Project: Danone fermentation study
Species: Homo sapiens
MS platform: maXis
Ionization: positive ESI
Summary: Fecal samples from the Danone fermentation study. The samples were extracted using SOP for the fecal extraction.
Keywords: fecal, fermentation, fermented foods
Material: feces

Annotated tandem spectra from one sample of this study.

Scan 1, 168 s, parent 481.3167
strong (>30%): 165.1267 [C11H17O+] 371.2209 445.2943 [C27H41O5+ (2 H2O lost)] 481.3154 [precursor]
medium (5-30%): 125.0968 [C8H13O+] 153.1273 [C10H17O+] 173.0933 181.0491 [C9H9O4+] 187.1152 191.1094 265.1573 283.1646 295.2017 301.1811 303.1945 [C19H27O3+] 311.1992 343.0994 347.2272 372.2261 409.2747 427.2833 [C27H39O4+ (3 H2O lost)] 428.2913 446.2986 463.3046 [C27H43O6+ (H2O lost)] 464.3175
weak (<5%): 99.0796 [C6H11O+] 127.1095 133.0649 [C9H9O+] 143.1062 [C8H15O2+] 159.0802 [C11H11O+] 159.1138 183.1186 267.1553 285.1833 331.2234 479.2327
Likely formula C27H44O7 ([M+H]+, ion C27H45O7+). Confidence 0.93.
Structure candidates for C27H44O7 [M+H]+, most likely first: 21% Ecdysterone, CC(C)(O)CCC(O)C(C)(O)C1CCC2(O)C3=CC(=O)C4CC(O)C(O)CC4(C)C3CCC12C | 79% not listed

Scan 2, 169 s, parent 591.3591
strong (>30%): 89.0594 [C4H9O2+] 133.0853 [C6H13O3+] 177.1104 591.3578 [precursor]
medium (5-30%): 131.0700 [C6H11O3+] 134.0882 178.1175 221.1372 [C10H21O5+] 265.1628 309.1879 353.2211 503.3123 547.3370
weak (<5%): 87.0442 [C4H7O2+] 123.0438 [C7H7O2+] 135.0911 143.1057 175.0969 [C8H15O4+] 237.1346 267.1547 283.1778 310.1927 327.2013 328.2006 337.1148 351.1789 368.1479 397.2407 441.2741 459.2784 [C20H43O11+] 504.2975 589.2841
C26H54O14, seen as [M+H]+; assigned to HO-PEG13-OH, OCCOCCOCCOCCOCCOCCOCCOCCOCCOCCOCCOCCOCCO. Confidence 0.91.
Structure candidates for C26H54O14 [M+H]+, most likely first: 91% HO-PEG13-OH, OCCOCCOCCOCCOCCOCCOCCOCCOCCOCCOCCOCCOCCO | 9% not listed

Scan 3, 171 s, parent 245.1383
strong (>30%): 245.1374 [precursor]
medium (5-30%): 97.1010 [C7H13+] 125.0960 [C8H13O+] 171.1015 [C9H15O3+ (C3H6O2 lost)] 189.1119 [C9H17O4+ (C3H4O lost)] 227.1275 [C12H19O4+ (H2O lost)]
weak (<5%): 79.0539 [C6H7+] 81.0705 [C6H9+] 83.0850 [C6H11+] 98.1049 107.0864 126.0993 135.0802 [C9H11O+] 143.1066 [C8H15O2+] 153.0912 [C9H13O2+ (C3H8O3 lost)] 172.1050 190.1165 228.1266
The ion is C12H21O5+. Confidence 0.99.

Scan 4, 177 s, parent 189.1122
strong (>30%): 125.0960 [C8H13O+ (CH2O2 + H2O lost)] 171.1006 [C9H15O3+ (H2O lost)] 189.1121 [precursor]
medium (5-30%): 83.0862 [C6H11+] 97.1012 [C7H13+ (C2H4O4 lost)] 143.1065 [C8H15O2+ (CH2O2 lost)]
weak (<5%): 79.0536 101.0977 107.0860 [C8H11+ (CH6O4 lost)] 126.0980 135.0813 153.0909 [C9H13O2+ (2 H2O lost)] 172.1047
C9H16O4, seen as [M+H]+. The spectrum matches Azelaic acid, O=C(O)CCCCCCCC(=O)O (MSI level 2).

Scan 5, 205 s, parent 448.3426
strong (>30%): 430.3321 [C27H44NO3+ (H2O lost)] 448.3428 [precursor]
medium (5-30%): 428.3172 431.3354
weak (<5%): 128.0704 [C6H10NO2+] 161.1323 432.3392
The ion is C27H46NO4+. Confidence 1.00.

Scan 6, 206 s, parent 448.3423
strong (>30%): 430.3318 [C27H44NO3+ (H2O lost)] 448.3421 [precursor]
medium (5-30%): 431.3356
weak (<5%): 128.0703 428.3161 432.3391
The ion is C27H46NO4+. Confidence 1.00.

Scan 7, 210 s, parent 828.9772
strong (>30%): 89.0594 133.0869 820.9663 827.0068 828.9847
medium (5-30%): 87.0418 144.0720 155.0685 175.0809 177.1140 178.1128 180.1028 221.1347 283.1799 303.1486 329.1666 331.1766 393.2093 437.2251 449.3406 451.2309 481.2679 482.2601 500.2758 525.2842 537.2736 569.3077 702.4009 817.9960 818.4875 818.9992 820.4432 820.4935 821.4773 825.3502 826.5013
Not annotated.

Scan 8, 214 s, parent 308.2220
strong (>30%): 308.2223 [precursor]
medium (5-30%): 290.2111 [C18H28NO2+ (H2O lost)] 291.2157
weak (<5%): 122.0592 [C7H8NO+] 123.0688 136.0749 [C8H10NO+] 179.1295 [C11H17NO+•] 180.1365 192.1392 206.1563 262.2162 [C17H28NO+ (CH2O2 lost)] 263.2162
Likely formula C18H29NO3 ([M+H]+, ion C18H30NO3+). Confidence 1.00.
